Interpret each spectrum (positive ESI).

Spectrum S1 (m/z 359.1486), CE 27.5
| 137.0596 | 100 | C8H9O2+
| 270.0880 | 56 | C16H14O4+•
| 187.0752 | 48 | C12H11O2+ (C8H12O4 lost)
| 323.1273 | 42 | C20H19O4+ (2 H2O lost)
| 291.1010 | 39 | C19H15O3+ (CH8O3 lost)
| 227.0699 | 39 | C14H11O3+ (C6H12O3 lost)
| 255.0648 | 30 | C15H11O4+ (C5H12O2 lost)
| 248.0831 | 22 | C17H12O2+•
| 271.0957 | 20 | C16H15O4+ (C4H8O2 lost)
| 175.0752 | 20 | C11H11O2+ (C9H12O4 lost)
| 263.1060 | 18 | C18H15O2+ (C2H8O4 lost)
| 231.0805 | 16 | C17H11O+ (C3H12O5 lost)
| 341.1377 | 15 | C20H21O5+ (H2O lost)
| 203.0852 | 13 |
Result: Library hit: pinoresinol; C20H22O6; [M+H]+; Oc1ccc(C2OCC3C(c4ccc(O)c(OC)c4)OCC23)cc1OC. Compound class: Lignans, neolignans and related compounds / Furanoid lignans.

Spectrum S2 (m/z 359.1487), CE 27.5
| 137.0595 | 100 | C8H9O2+
| 187.0751 | 54 | C12H11O2+ (C8H12O4 lost)
| 175.0750 | 37 | C11H11O2+ (C9H12O4 lost)
| 197.1169 | 19 |
| 160.0516 | 14 | C10H8O2+•
| 129.0697 | 14 | C10H9+
| 189.0907 | 14 | C12H13O2+ (C8H10O4 lost)
| 107.0857 | 14 |
| 291.1005 | 13 |
| 323.1270 | 13 | C20H19O4+ (2 H2O lost)
| 311.1268 | 11 | C19H19O4+ (CH4O2 lost)
| 174.0674 | 11 | C11H10O2+•
| 172.0514 | 11 | C11H8O2+•
| 248.0826 | 10 | C17H12O2+•
Result: Tentative: pinoresinol (C20H22O6, [M+H]+), COc1cc(C2OCC3C(c4ccc(O)c(OC)c4)OCC23)ccc1O, or a close isomer. Class: Lignans, neolignans and related compounds / Furanoid lignans.

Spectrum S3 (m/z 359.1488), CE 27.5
| 151.0390 | 100 | C8H7O3+
| 195.0648 | 53 | C10H11O4+ (C10H12O2 lost)
| 259.0961 | 26 | C15H15O4+ (C5H8O2 lost)
| 125.0598 | 25 | C7H9O2+
| 137.0596 | 19 | C8H9O2+
| 217.0859 | 14 | C13H13O3+ (C7H10O3 lost)
| 151.0503 | 14 |
| 189.0909 | 12 | C12H13O2+ (C8H10O4 lost)
| 157.0645 | 12 | C11H9O+
| 341.1371 | 11 |
| 283.0961 | 10 | C17H15O4+ (C3H8O2 lost)
| 167.0700 | 9 | C9H11O3+ (C11H12O3 lost)
| 129.0698 | 9 | C10H9+
| 165.0909 | 8 | C10H13O2+ (C10H10O4 lost)
Result: Ion C20H23O6+, likely [M+H]+ of C20H22O6; structure open. (p = 0.81).

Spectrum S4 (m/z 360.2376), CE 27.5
| 81.0704 | 100 | C6H9+
| 67.0549 | 90 | C5H7+
| 93.0702 | 90 | C7H9+
| 79.0547 | 83 | C6H7+
| 69.0705 | 81 | C5H9+
| 121.1012 | 71 | C9H13+
| 91.0546 | 60 | C7H7+
| 289.1796 | 60 | C18H25O3+ (H9NO3 lost)
| 85.0289 | 58 | C4H5O2+
| 95.0859 | 57 | C7H11+
| 55.0550 | 54 | C4H7+
| 107.0857 | 53 | C8H11+
| 105.0701 | 44 | C8H9+
| 95.0494 | 38 | C6H7O+
Result: Ion C18H34NO6+, likely [M+NH4]+ of C18H30O6; structure open. (p = 0.96).

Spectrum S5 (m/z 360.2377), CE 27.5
| 81.0704 | 100 | C6H9+
| 69.0706 | 84 | C5H9+
| 67.0549 | 82 | C5H7+
| 93.0702 | 77 | C7H9+
| 79.0548 | 70 | C6H7+
| 289.1793 | 60 | C18H25O3+ (H9NO3 lost)
| 193.1221 | 58 | C12H17O2+ (C6H17NO4 lost)
| 121.1012 | 54 | C9H13+
| 91.0546 | 52 | C7H7+
| 55.0550 | 47 | C4H7+
| 107.0857 | 45 | C8H11+
| 95.0858 | 43 | C7H11+
| 95.0495 | 37 | C6H7O+
| 105.0701 | 37 | C8H9+
Result: Ion C18H34NO6+, likely [M+NH4]+ of C18H30O6; structure open. (p = 0.96).

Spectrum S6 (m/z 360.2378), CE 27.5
| 193.1221 | 100 | C12H17O2+ (C6H17NO4 lost)
| 81.0704 | 85 | C6H9+
| 69.0706 | 83 | C5H9+
| 67.0550 | 79 | C5H7+
| 79.0547 | 77 | C6H7+
| 93.0703 | 76 | C7H9+
| 91.0547 | 62 | C7H7+
| 121.1013 | 61 | C9H13+
| 289.1795 | 61 | C18H25O3+ (H9NO3 lost)
| 107.0857 | 53 | C8H11+
| 55.0551 | 50 | C4H7+
| 95.0859 | 47 | C7H11+
| 307.1894 | 36 | C18H27O4+ (2 H2O + NH3 lost)
| 105.0703 | 34 | C8H9+
Result: Ion C18H34NO6+, likely [M+NH4]+ of C18H30O6; structure open. (p = 0.96).

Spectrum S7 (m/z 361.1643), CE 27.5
| 161.0595 | 100 | C10H9O2+
| 137.0596 | 92 | C8H9O2+
| 151.0752 | 48 | C9H11O2+
| 189.0907 | 44 | C12H13O2+ (C8H12O4 lost)
| 207.1014 | 28 | C12H15O3+ (C8H10O3 lost)
| 91.0546 | 28 | C7H7+
| 287.1276 | 24 | C17H19O4+ (C3H6O2 lost)
| 161.0957 | 21 | C11H13O+
| 119.0491 | 19 | C8H7O+
| 163.0751 | 19 | C10H11O2+ (C10H14O4 lost)
| 107.0493 | 18 | C7H7O+
| 195.0804 | 15 | C14H11O+ (C6H14O5 lost)
| 227.1062 | 15 | C15H15O2+ (C5H10O4 lost)
| 255.1013 | 14 | C16H15O3+ (C4H10O3 lost)
Result: Composition C20H25O6+; not identified further. (p = 1.00).

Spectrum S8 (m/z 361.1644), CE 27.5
| 137.0596 | 100 | C8H9O2+
| 163.0751 | 66 | C10H11O2+ (C10H14O4 lost)
| 131.0491 | 20 | C9H7O+
| 103.0545 | 15 | C8H7+
| 313.1427 | 13 | C19H21O4+ (CH4O2 lost)
| 175.0749 | 10 | C11H11O2+ (C9H14O4 lost)
| 91.0546 | 10 | C7H7+
| 135.0803 | 7 | C9H11O+
| 105.0701 | 7 | C8H9+
| 189.0905 | 7 | C12H13O2+ (C8H12O4 lost)
| 122.0363 | 6 |
| 115.0543 | 6 | C9H7+
| 117.0698 | 6 | C9H9+
| 79.0547 | 5 | C6H7+
Result: Composition C20H25O6+; not identified further. (p = 1.00).

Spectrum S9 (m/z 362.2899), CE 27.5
| 71.0498 | 100 | C4H7O+
| 132.1019 | 51 |
| 227.1636 | 39 |
| 81.0704 | 39 | C6H9+
| 67.0549 | 36 | C5H7+
| 70.0658 | 31 |
| 88.0761 | 26 |
| 93.0703 | 19 | C7H9+
| 55.0551 | 18 | C4H7+
| 71.0861 | 18 | C5H11+
| 95.0859 | 17 | C7H11+
| 57.0707 | 15 | C4H9+
| 114.0916 | 14 |
| 97.1014 | 13 | C7H13+
Result: Composition C19H40NO5+; not identified further. (p = 0.94).

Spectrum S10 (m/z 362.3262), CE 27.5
| 362.3258 | 100 | precursor
| 71.0498 | 41 | C4H7O+
| 132.1018 | 39 | C6H14NO2+
| 88.0762 | 20 | C4H10NO+
| 70.0658 | 20 | C4H8N+
| 67.0549 | 19 | C5H7+
| 81.0704 | 15 | C6H9+
| 114.0915 | 14 | C6H12NO+
| 57.0706 | 12 | C4H9+
| 227.1638 | 11 |
| 71.0862 | 9 | C5H11+
| 256.2627 | 9 | C16H34NO+ (C4H10O3 lost)
| 194.1385 | 9 | C8H20NO4+ (C12H24 lost)
| 93.0703 | 9 | C7H9+
Result: Ion C20H44NO4+, likely [M]+ of C20H44NO4; structure open. (p = 0.96).
Possible structures for C20H44NO4 [M]+ (probability): 17% CCCCCCCCCCCC[N+](CCO)(CCO)CCOCCO (in silico); 83% other

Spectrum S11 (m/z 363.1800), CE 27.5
| 177.0908 | 100 | C11H13O2+ (C9H14O4 lost)
| 137.0596 | 31 | C8H9O2+
| 163.0752 | 25 | C10H11O2+
| 131.0491 | 20 | C9H7O+
| 103.0545 | 11 | C8H7+
| 151.0753 | 9 | C9H11O2+
| 117.0700 | 5 | C9H9+
| 221.1169 | 5 | C13H17O3+ (C7H10O3 lost)
| 162.0673 | 4 |
Result: Ion C20H27O6+, likely [M+H]+ of C20H26O6; structure open. (p = 0.98).

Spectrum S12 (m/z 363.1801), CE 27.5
| 137.0596 | 100 | C8H9O2+
| 122.0362 | 7 |
Result: Ion C20H27O6+; neutral C20H26O6, RDBE 8; structure open.

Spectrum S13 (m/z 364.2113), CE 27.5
| 165.0908 | 100 | C10H13O2+ (C10H17NO3 lost)
| 137.0596 | 69 | C8H9O2+
| 105.0702 | 50 | C8H9+
| 133.0647 | 49 | C9H9O+
| 79.0548 | 5 | C6H7+
| 97.0651 | 5 | C6H9O+
Result: Composition C20H30NO5+; not identified further. (p = 1.00).

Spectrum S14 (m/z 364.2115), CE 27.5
| 97.0651 | 100 | C6H9O+
| 233.1168 | 63 | C14H17O3+ (C6H13NO2 lost)
| 137.0595 | 48 | C8H9O2+
| 285.1478 | 29 | C18H21O3+ (C2H9NO2 lost)
| 79.0547 | 15 | C6H7+
| 69.0705 | 14 | C5H9+
| 267.1373 | 12 | C18H19O2+ (C2H11NO3 lost)
| 189.0905 | 11 | C12H13O2+ (C8H17NO3 lost)
| 329.1732 | 10 |
| 215.1061 | 9 | C14H15O2+ (C6H15NO3 lost)
| 91.0545 | 8 | C7H7+
| 238.0977 | 5 |
| 241.1213 | 5 |
| 119.0491 | 5 | C8H7O+
Result: Ion C20H30NO5+, likely [M+NH4]+ of C20H26O5; structure open. (p = 0.97).

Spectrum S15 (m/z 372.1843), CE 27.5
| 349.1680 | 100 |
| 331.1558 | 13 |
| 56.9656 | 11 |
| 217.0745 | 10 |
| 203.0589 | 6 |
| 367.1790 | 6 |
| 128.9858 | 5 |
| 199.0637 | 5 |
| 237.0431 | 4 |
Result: Unassigned.

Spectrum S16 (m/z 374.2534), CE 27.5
| 339.2160 | 100 | C19H31O5+ (H2O + NH3 lost)
| 149.0960 | 54 | C10H13O+
| 79.0547 | 52 | C6H7+
| 93.0702 | 51 | C7H9+
| 55.0550 | 47 | C4H7+
| 81.0704 | 42 | C6H9+
| 91.0545 | 41 | C7H7+
| 135.0803 | 38 | C9H11O+
| 83.0860 | 35 | C6H11+
| 67.0549 | 34 | C5H7+
| 107.0857 | 33 | C8H11+
| 95.0859 | 31 | C7H11+
| 105.0702 | 31 | C8H9+
| 107.0494 | 29 | C7H7O+
Result: Ion C19H36NO6+, likely [M+NH4]+ of C19H32O6; structure open. (p = 0.98).

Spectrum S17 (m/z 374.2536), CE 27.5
| 339.2162 | 100 | C19H31O5+ (H2O + NH3 lost)
| 93.0703 | 52 | C7H9+
| 79.0548 | 47 | C6H7+
| 55.0551 | 45 | C4H7+
| 149.0961 | 43 | C10H13O+
| 91.0547 | 42 | C7H7+
| 135.0802 | 38 | C9H11O+
| 67.0549 | 33 | C5H7+
| 107.0860 | 33 | C8H11+
| 81.0704 | 32 | C6H9+
| 107.0495 | 29 | C7H7O+
| 95.0859 | 29 | C7H11+
| 83.0861 | 28 | C6H11+
| 117.0700 | 27 | C9H9+
Result: Ion C19H36NO6+, likely [M+NH4]+ of C19H32O6; structure open. (p = 0.98).

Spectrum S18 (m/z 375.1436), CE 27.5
| 285.1118 | 100 | C17H17O4+ (C3H6O3 lost)
| 327.1222 | 71 | C19H19O5+ (CH4O2 lost)
| 137.0596 | 66 | C8H9O2+
| 253.0855 | 60 | C16H13O3+ (C4H10O4 lost)
| 225.0907 | 39 | C15H13O2+ (C5H10O5 lost)
| 161.0596 | 34 | C10H9O2+
| 221.0596 | 26 |
| 193.0644 | 23 | C14H9O+ (C6H14O6 lost)
| 267.1015 | 22 | C17H15O3+ (C3H8O4 lost)
| 210.0672 | 20 | C14H10O2+•
| 238.0619 | 20 | C15H10O3+•
| 203.0701 | 17 | C12H11O3+ (C8H12O4 lost)
| 165.0700 | 14 | C13H9+
| 309.1121 | 10 | C19H17O4+ (CH6O3 lost)
Result: Ion C20H23O7+, likely [M+H]+ of C20H22O7; structure open. (p = 0.83).
Possible structures (probability): 29% COc1cc(C2Oc3c(OC)cc(C(=O)CCO)cc3C2CO)ccc1O as [M+H]+; 3% COc1cc(C2Oc3c(OC)cc(C(O)C(O)CO)cc3C2CO)ccc1O as [M+H-H2O]+; 68% other

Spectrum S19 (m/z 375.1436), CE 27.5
| 73.0290 | 100 | C3H5O2+
| 137.0597 | 78 | C8H9O2+
| 253.0857 | 73 | C16H13O3+ (C4H10O4 lost)
| 161.0596 | 61 | C10H9O2+
| 357.1327 | 60 | C20H21O6+ (H2O lost)
| 375.1433 | 47 | precursor
| 285.1114 | 37 | C17H17O4+ (C3H6O3 lost)
| 311.0916 | 37 | C18H15O5+ (C2H8O2 lost)
| 270.0876 | 31 |
| 315.0865 | 27 | C17H15O6+ (C3H8O lost)
| 273.1120 | 26 | C16H17O4+ (C4H6O3 lost)
| 225.0904 | 25 | C15H13O2+ (C5H10O5 lost)
| 210.0675 | 25 | C14H10O2+•
| 299.0916 | 24 | C17H15O5+ (C3H8O2 lost)
Result: Ion C20H23O7+, likely [M+H]+ of C20H22O7; structure open. (p = 0.79).
Possible structures for C20H22O7 [M+H]+ (probability): 36% COc1cc(C2Oc3c(OC)cc(C(=O)CCO)cc3C2CO)ccc1O; 64% other

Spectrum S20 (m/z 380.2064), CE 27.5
| 177.0907 | 100 | C11H13O2+
| 163.0750 | 29 | C10H11O2+
| 137.0595 | 23 | C8H9O2+
| 131.0490 | 19 | C9H7O+
| 221.1168 | 10 | C13H17O3+ (C7H13NO3 lost)
| 151.0752 | 9 | C9H11O2+
| 103.0545 | 7 | C8H7+
| 195.1013 | 4 | C11H15O3+ (C9H15NO3 lost)
Result: Composition C20H30NO6+; not identified further. (p = 1.00).

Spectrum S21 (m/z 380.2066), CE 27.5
| 165.0908 | 100 | C10H13O2+
| 137.0596 | 76 | C8H9O2+
| 133.0647 | 54 | C9H9O+
| 105.0701 | 52 | C8H9+
| 79.0547 | 5 | C6H7+
| 193.0857 | 4 | C11H13O3+ (C9H17NO3 lost)
Result: Ion C20H30NO6+, likely [M+NH4]+ of C20H26O6; structure open. (p = 0.99).

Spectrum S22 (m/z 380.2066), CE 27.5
| 165.0908 | 100 | C10H13O2+
| 137.0596 | 72 | C8H9O2+
| 133.0647 | 50 | C9H9O+
| 105.0702 | 50 | C8H9+
| 163.0751 | 11 | C10H11O2+
| 107.0495 | 11 | C7H7O+
| 175.0753 | 7 | C11H11O2+
| 103.0545 | 6 | C8H7+
| 79.0547 | 6 | C6H7+
| 221.1173 | 5 | C13H17O3+ (C7H13NO3 lost)
Result: Ion C20H30NO6+, likely [M+NH4]+ of C20H26O6; structure open. (p = 0.99).

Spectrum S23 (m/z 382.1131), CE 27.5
| 178.0496 | 100 | C9H8NO3+
| 220.0602 | 62 | C11H10NO4+ (C6H10O5 lost)
| 206.0446 | 27 | C10H8NO4+ (C7H12O5 lost)
| 382.1119 | 7 | precursor
| 185.1170 | 5 |
| 125.0961 | 4 | C8H13O+
Result: Composition C17H20NO9+; not identified further. (p = 1.00).

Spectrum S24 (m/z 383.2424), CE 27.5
| 67.0549 | 100 | C5H7+
| 81.0704 | 96 | C6H9+
| 91.0546 | 87 | C7H7+
| 105.0701 | 86 | C8H9+
| 133.1011 | 72 | C10H13+
| 109.1014 | 72 | C8H13+
| 59.0499 | 69 | C3H7O+
| 79.0548 | 67 | C6H7+
| 93.0702 | 62 | C7H9+
| 107.0857 | 59 | C8H11+
| 365.2317 | 47 | C21H33O5+ (H2O lost)
| 253.1427 | 40 | C14H21O4+ (C7H14O2 lost)
| 55.0551 | 37 | C4H7+
| 95.0858 | 35 | C7H11+
Result: Composition C21H35O6+; not identified further. (p = 1.00).

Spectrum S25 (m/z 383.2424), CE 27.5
| 81.0704 | 100 | C6H9+
| 291.1949 | 52 | C18H27O3+ (C3H8O3 lost)
| 79.0547 | 49 | C6H7+
| 67.0549 | 31 | C5H7+
| 93.0702 | 31 | C7H9+
| 109.0651 | 30 | C7H9O+
| 119.0856 | 28 | C9H11+
| 91.0546 | 25 | C7H7+
| 111.0441 | 25 | C6H7O2+
| 105.0701 | 20 | C8H9+
| 83.0497 | 19 | C5H7O+
| 55.0550 | 18 | C4H7+
| 95.0496 | 18 | C6H7O+
| 273.1853 | 17 | C18H25O2+ (C3H10O4 lost)
Result: Composition C21H35O6+; not identified further. (p = 1.00).

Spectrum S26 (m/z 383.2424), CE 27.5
| 81.0704 | 100 | C6H9+
| 67.0549 | 84 | C5H7+
| 291.1950 | 81 | C18H27O3+ (C3H8O3 lost)
| 105.0701 | 72 | C8H9+
| 365.2314 | 71 | C21H33O5+ (H2O lost)
| 91.0546 | 69 | C7H7+
| 79.0547 | 68 | C6H7+
| 93.0702 | 67 | C7H9+
| 109.1014 | 58 | C8H13+
| 55.0550 | 56 | C4H7+
| 133.1011 | 50 | C10H13+
| 107.0858 | 47 | C8H11+
| 69.0705 | 44 | C5H9+
| 95.0856 | 31 | C7H11+
Result: Composition C21H35O6+; not identified further. (p = 1.00).

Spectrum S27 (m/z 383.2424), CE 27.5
| 81.0704 | 100 | C6H9+
| 291.1947 | 96 | C18H27O3+ (C3H8O3 lost)
| 67.0549 | 92 | C5H7+
| 91.0546 | 79 | C7H7+
| 105.0701 | 76 | C8H9+
| 79.0548 | 75 | C6H7+
| 365.2304 | 69 |
| 93.0703 | 68 | C7H9+
| 133.1010 | 60 | C10H13+
| 55.0551 | 57 | C4H7+
| 107.0857 | 49 | C8H11+
| 109.1015 | 48 | C8H13+
| 69.0706 | 38 | C5H9+
| 119.0856 | 31 | C9H11+
Result: Composition C21H35O6+; not identified further. (p = 1.00).

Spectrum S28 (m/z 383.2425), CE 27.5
| 81.0704 | 100 | C6H9+
| 67.0549 | 72 | C5H7+
| 55.0550 | 69 | C4H7+
| 79.0548 | 65 | C6H7+
| 93.0703 | 46 | C7H9+
| 91.0547 | 41 | C7H7+
| 291.1948 | 41 | C18H27O3+ (C3H8O3 lost)
| 123.0804 | 41 | C8H11O+
| 69.0706 | 37 | C5H9+
| 137.0597 | 36 | C8H9O2+
| 97.1015 | 35 | C7H13+
| 95.0859 | 34 | C7H11+
| 57.0343 | 32 | C3H5O+
| 383.2406 | 31 | precursor
Result: Composition C21H35O6+; not identified further. (p = 1.00).

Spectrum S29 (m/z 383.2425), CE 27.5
| 81.0704 | 100 | C6H9+
| 55.0551 | 83 | C4H7+
| 67.0549 | 82 | C5H7+
| 79.0547 | 76 | C6H7+
| 93.0702 | 56 | C7H9+
| 97.1015 | 45 | C7H13+
| 123.0805 | 45 | C8H11O+
| 91.0546 | 42 | C7H7+
| 69.0705 | 42 | C5H9+
| 291.1951 | 40 | C18H27O3+ (C3H8O3 lost)
| 95.0859 | 39 | C7H11+
| 383.2418 | 37 | precursor
| 107.0857 | 37 | C8H11+
| 125.0960 | 36 | C8H13O+
Result: Composition C21H35O6+; not identified further. (p = 1.00).

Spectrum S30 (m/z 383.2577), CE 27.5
| 105.0701 | 100 | C8H9+
| 93.0702 | 96 | C7H9+
| 119.0856 | 58 | C9H11+
| 383.2567 | 56 | precursor
| 91.0545 | 47 | C7H7+
| 221.1526 | 46 |
| 107.0857 | 43 | C8H11+
| 121.1010 | 42 | C9H13+
| 95.0859 | 40 | C7H11+
| 81.0703 | 38 | C6H9+
| 145.1011 | 38 | C11H13+
| 157.1007 | 36 | C12H13+
| 131.0855 | 36 | C10H11+
| 79.0546 | 36 | C6H7+
Result: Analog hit: 5-[2-(furan-3-yl)ethyl]-8-hydroxy-5,6,8a-trimethyl-3,4,4a,6,7,8-hexahydronaphthalene-1-carboxylic acid | CC1CC(O)C2(C)C(C(=O)O)=CCCC2C1(C)CCc1ccoc1 | [M+H-H2O]+ | delta +68.0626 | +C5H8. 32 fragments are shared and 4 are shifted. Ion formula C25H35O3+. The scaffold is a hypothesis.

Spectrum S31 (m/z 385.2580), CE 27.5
| 67.0549 | 100 | C5H7+
| 91.0546 | 92 | C7H7+
| 81.0704 | 85 | C6H9+
| 109.1013 | 66 | C8H13+
| 133.1009 | 66 | C10H13+
| 105.0700 | 64 | C8H9+
| 79.0547 | 54 | C6H7+
| 93.0702 | 52 | C7H9+
| 107.0857 | 47 | C8H11+
| 55.0550 | 47 | C4H7+
| 367.2478 | 46 | C21H35O5+ (H2O lost)
| 95.0857 | 37 | C7H11+
| 95.0494 | 35 | C6H7O+
| 151.1110 | 32 | C10H15O+
Result: Composition C21H37O6+; not identified further. (p = 0.99).

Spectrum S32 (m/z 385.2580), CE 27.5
| 55.0551 | 100 | C4H7+
| 79.0547 | 77 | C6H7+
| 81.0704 | 71 | C6H9+
| 67.0550 | 70 | C5H7+
| 93.0703 | 55 | C7H9+
| 95.0495 | 55 | C6H7O+
| 293.2110 | 55 | C18H29O3+ (C3H8O3 lost)
| 385.2573 | 52 | precursor
| 83.0860 | 52 | C6H11+
| 107.0858 | 50 | C8H11+
| 97.1016 | 48 | C7H13+
| 91.0546 | 43 | C7H7+
| 125.0961 | 41 | C8H13O+
| 83.0497 | 38 | C5H7O+
Result: Composition C21H37O6+; not identified further. (p = 1.00).

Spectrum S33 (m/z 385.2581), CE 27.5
| 95.0495 | 100 | C6H7O+
| 55.0551 | 52 | C4H7+
| 275.2002 | 40 | C18H27O2+ (C3H10O4 lost)
| 67.0549 | 38 | C5H7+
| 93.0703 | 37 | C7H9+
| 79.0548 | 37 | C6H7+
| 107.0857 | 35 | C8H11+
| 149.0960 | 32 | C10H13O+
| 81.0704 | 32 | C6H9+
| 223.1325 | 31 | C13H19O3+ (C8H18O3 lost)
| 91.0546 | 29 | C7H7+
| 105.0701 | 28 | C8H9+
| 83.0861 | 28 | C6H11+
| 163.1115 | 28 | C11H15O+
Result: Composition C21H37O6+; not identified further. (p = 1.00).

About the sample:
Source given for the study: Cycas revoluta
Acquired on: Q Exactive
Project: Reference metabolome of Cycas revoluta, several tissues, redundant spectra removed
